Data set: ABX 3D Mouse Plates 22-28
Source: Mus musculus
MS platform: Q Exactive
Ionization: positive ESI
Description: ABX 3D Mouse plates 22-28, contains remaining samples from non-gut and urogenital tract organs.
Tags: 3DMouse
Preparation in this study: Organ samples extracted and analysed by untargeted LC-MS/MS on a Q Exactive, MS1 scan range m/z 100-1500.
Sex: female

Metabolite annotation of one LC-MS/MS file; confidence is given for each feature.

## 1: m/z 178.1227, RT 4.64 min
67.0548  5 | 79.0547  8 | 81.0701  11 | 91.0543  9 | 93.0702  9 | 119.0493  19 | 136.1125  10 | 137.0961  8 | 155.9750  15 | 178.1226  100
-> Ion formula C11H16NO+; adduct and structure open. (p = 1.00).
Ranked candidates for C11H16NO [M]+: (2-formylphenyl)methyl-trimethylazanium, C[N+](C)(C)Cc1ccccc1C=O 0.28 | (3-formylphenyl)methyl-trimethylazanium, C[N+](C)(C)Cc1cccc(C=O)c1 0.05 | not listed 0.67
Peaks: 67.0548 C5H7+ (loss of C6H9NO) | 79.0547 C6H7+ (loss of C5H9NO) | 81.0701 C6H9+ (loss of C5H7NO) | 91.0543 C7H7+ (loss of C4H9NO) | 93.0702 C7H9+ (loss of C4H7NO) | 119.0493 C8H7O+ (loss of C3H9N) | 136.1125 C9H14N+ (loss of C2H2O) | 137.0961 C9H13O+ (loss of C2H3N) | 178.1226 C11H16NO+ precursor

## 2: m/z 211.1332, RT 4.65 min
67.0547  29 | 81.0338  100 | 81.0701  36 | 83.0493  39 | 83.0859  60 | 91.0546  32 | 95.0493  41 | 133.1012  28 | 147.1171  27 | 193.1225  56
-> Ion formula C12H19O3+; adduct and structure open. (p = 1.00).
Peaks: 67.0547 C5H7+ (loss of C7H12O3) | 81.0338 C5H5O+ (loss of C7H14O2) | 81.0701 C6H9+ (loss of C6H10O3) | 83.0493 C5H7O+ (loss of C7H12O2) | 83.0859 C6H11+ (loss of C6H8O3) | 91.0546 C7H7+ (loss of C5H12O3) | 95.0493 C6H7O+ (loss of C6H12O2) | 133.1012 C10H13+ (loss of C2H6O3) | 147.1171 C11H15+ (loss of CH2O2 + H2O) | 193.1225 C12H17O2+ (loss of H2O)

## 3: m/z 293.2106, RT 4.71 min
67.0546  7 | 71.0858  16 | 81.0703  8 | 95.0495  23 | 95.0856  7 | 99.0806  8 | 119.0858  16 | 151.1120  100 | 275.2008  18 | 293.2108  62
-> Ion formula C18H29O3+; adduct and structure open. (p = 1.00).
Peaks: 67.0546 C5H7+ | 71.0858 C5H11+ | 81.0703 C6H9+ | 95.0495 C6H7O+ (loss of C12H22O2) | 95.0856 C7H11+ (loss of C11H18O3) | 99.0806 C6H11O+ (loss of C12H18O2) | 119.0858 C9H11+ (loss of C9H18O3) | 151.1120 C10H15O+ (loss of C8H14O2) | 275.2008 C18H27O2+ (loss of H2O) | 293.2108 C18H29O3+ precursor

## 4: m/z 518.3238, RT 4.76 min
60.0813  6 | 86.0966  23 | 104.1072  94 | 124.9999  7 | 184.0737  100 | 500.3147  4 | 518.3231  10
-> [M+H]+ of LPC 18:3, C26H48NO7P (rule-based lipid annotation).
Peaks: 60.0813 C3H10N+ | 86.0966 C5H12N+ | 104.1072 C5H14NO+ | 124.9999 C2H6O4P+ | 184.0737 C5H15NO4P+ | 518.3231 C26H49NO7P+ precursor

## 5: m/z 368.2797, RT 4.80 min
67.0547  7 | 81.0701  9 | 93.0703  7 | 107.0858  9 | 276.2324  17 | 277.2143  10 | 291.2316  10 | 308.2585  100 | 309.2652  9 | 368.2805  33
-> Ion formula C21H38NO4+; adduct and structure open. (p = 1.00).
Peaks: 67.0547 C5H7+ | 81.0701 C6H9+ | 93.0703 C7H9+ | 107.0858 C8H11+ | 276.2324 C18H30NO+ (loss of C3H8O3) | 291.2316 C19H31O2+ (loss of C2H7NO2) | 308.2585 C19H34NO2+ (loss of C2H4O2) | 368.2805 C21H38NO4+ precursor

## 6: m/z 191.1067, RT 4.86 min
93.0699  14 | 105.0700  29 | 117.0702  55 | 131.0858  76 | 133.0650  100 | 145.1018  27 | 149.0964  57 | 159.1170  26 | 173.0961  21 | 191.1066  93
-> Ion formula C12H15O2+; adduct and structure open. (p = 1.00).
Ranked candidates for C12H16O3 [M+H-H2O]+: CC(=O)CCCC=CC1CC=CC(=O)O1 (in silico) 0.04 | 1-[(2R,5S)-5-(furan-3-yl)-2-methyloxolan-2-yl]propan-2-one, CC(=O)CC1(C)CCC(c2ccoc2)O1 0.04 | 2-[4-oxo-5-[(Z)-pent-2-enyl]cyclopent-2-en-1-yl]acetic acid, CCC=CCC1C(=O)C=CC1CC(=O)O 0.04 | not listed 0.88
Peaks: 93.0699 C7H9+ (loss of C5H6O2) | 105.0700 C8H9+ (loss of C4H6O2) | 117.0702 C9H9+ (loss of C3H6O2) | 131.0858 C10H11+ (loss of C2H4O2) | 133.0650 C9H9O+ (loss of C3H6O) | 145.1018 C11H13+ (loss of CH2O2) | 149.0964 C10H13O+ (loss of C2H2O) | 173.0961 C12H13O+ (loss of H2O) | 191.1066 C12H15O2+ precursor

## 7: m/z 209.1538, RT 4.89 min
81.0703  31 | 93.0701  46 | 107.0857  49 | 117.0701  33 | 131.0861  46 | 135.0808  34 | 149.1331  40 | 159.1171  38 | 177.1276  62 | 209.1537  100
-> Ion formula C13H21O2+; adduct and structure open. (p = 1.00).
Peaks: 81.0703 C6H9+ (loss of C7H12O2) | 93.0701 C7H9+ (loss of C6H12O2) | 107.0857 C8H11+ (loss of C5H10O2) | 131.0861 C10H11+ (loss of C3H10O2) | 135.0808 C9H11O+ (loss of C4H10O) | 149.1331 C11H17+ (loss of C2H4O2) | 159.1171 C12H15+ (loss of CH6O2) | 177.1276 C12H17O+ (loss of CH4O) | 209.1537 C13H21O2+ precursor

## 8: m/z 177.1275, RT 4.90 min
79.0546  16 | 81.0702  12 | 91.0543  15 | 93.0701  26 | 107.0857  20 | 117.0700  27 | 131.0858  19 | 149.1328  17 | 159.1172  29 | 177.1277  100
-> Ion formula C12H17O+; adduct and structure open. (p = 1.00).
Peaks: 79.0546 C6H7+ (loss of C6H10O) | 81.0702 C6H9+ (loss of C6H8O) | 91.0543 C7H7+ (loss of C5H10O) | 93.0701 C7H9+ (loss of C5H8O) | 107.0857 C8H11+ (loss of C4H6O) | 117.0700 C9H9+ (loss of C3H8O) | 131.0858 C10H11+ (loss of C2H6O) | 149.1328 C11H17+ (loss of CO) | 159.1172 C12H15+ (loss of H2O) | 177.1277 C12H17O+ precursor
